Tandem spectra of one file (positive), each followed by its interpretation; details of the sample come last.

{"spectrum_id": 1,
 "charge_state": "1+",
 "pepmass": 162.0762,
 "peaks": [[61.0289, 42.1, "C2H5O2+"], [69.0339, 100.0, "C4H5O+ loss of C2H7NO3"], [73.0287, 22.8, "C3H5O2+ loss of C3H7NO2"], [84.9599, 67.3], [85.0286, 62.4, "C4H5O2+ loss of C2H7NO2"], [97.0286, 22.9, "C5H5O2+ loss of CH7NO2"], [99.0442, 61.0, "C5H7O2+ loss of CH5NO2"], [116.0707, 27.3, "C5H10NO2+ loss of CH2O2"], [117.0547, 81.8, "C5H9O3+ loss of CH3NO"], [162.0759, 42.7, "C6H12NO4+ precursor"]]}
Interpretation: The ion is C6H12NO4+. Estimated probability 0.97. Eluted at 1.0 min.

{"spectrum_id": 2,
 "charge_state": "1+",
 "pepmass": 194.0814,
 "peaks": [[80.0497, 53.8, "C5H6N+"], [81.0338, 32.0, "C5H5O+"], [89.0598, 28.9, "C4H9O2+"], [98.0602, 42.5, "C5H8NO+ loss of C5H4O2"], [148.0759, 54.2, "C9H10NO+ loss of CH2O2"], [152.0707, 29.9, "C8H10NO2+ loss of C2H2O"], [176.0708, 61.3, "C10H10NO2+ loss of H2O"], [177.0913, 34.5], [178.0865, 28.1], [194.0815, 100.0, "C10H12NO3+ precursor"]]}
Interpretation: The ion is C10H12NO3+. Estimated probability 1.00. Eluted at 1.0 min.

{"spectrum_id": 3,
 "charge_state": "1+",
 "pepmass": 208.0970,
 "peaks": [[81.0337, 28.8, "C5H5O+"], [94.0653, 18.5, "C6H8N+"], [99.0441, 12.2, "C5H7O2+"], [146.0602, 11.4, "C9H8NO+ loss of C2H6O2"], [150.0914, 14.0, "C9H12NO+ loss of C2H2O2"], [162.0916, 22.6, "C10H12NO+ loss of CH2O2"], [178.0864, 11.4, "C10H12NO2+ loss of CH2O"], [180.1022, 32.1, "C10H14NO2+ loss of CO"], [190.0864, 37.5, "C11H12NO2+ loss of H2O"], [208.0970, 100.0, "C11H14NO3+ precursor"]]}
Interpretation: The ion is C11H14NO3+. Estimated probability 0.98. Eluted at 1.0 min.

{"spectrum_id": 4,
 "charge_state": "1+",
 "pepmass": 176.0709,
 "peaks": [[80.0497, 56.9, "C5H6N+ loss of C5H4O2"], [81.0338, 34.2, "C5H5O+ loss of C5H5NO"], [109.0285, 11.5, "C6H5O2+ loss of C4H5N"], [111.0442, 16.1, "C6H7O2+ loss of C4H3N"], [128.9509, 27.6], [135.9455, 11.5], [146.9616, 11.3], [148.0757, 26.0, "C9H10NO+ loss of CO"], [149.0236, 13.8], [176.0708, 100.0, "C10H10NO2+ precursor"]]}
Interpretation: The ion is C10H10NO2+. This ion alone may not settle the call. Estimated probability 0.98. Eluted at 1.0 min.

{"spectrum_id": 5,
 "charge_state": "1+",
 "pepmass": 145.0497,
 "peaks": [[69.0340, 12.9, "C4H5O+ loss of C2H4O3"], [71.0496, 34.8, "C4H7O+ loss of C2H2O3"], [81.0338, 16.3, "C5H5O+ loss of CH2O2 + H2O"], [84.9599, 23.8], [85.0286, 21.6, "C4H5O2+ loss of C2H4O2"], [98.0602, 16.5], [99.0442, 100.0, "C5H7O2+ loss of CH2O2"], [109.0286, 14.8, "C6H5O2+ loss of 2 H2O"], [127.0391, 47.2, "C6H7O3+ loss of H2O"], [145.0497, 25.0, "C6H9O4+ precursor"]]}
Interpretation: The ion is C6H9O4+. Estimated probability 1.00. Eluted at 0.9 min.

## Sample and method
Acquired on: Q Exactive
Method: no injection blank
Run type: blank
Tags: Human milk, Breastmilk
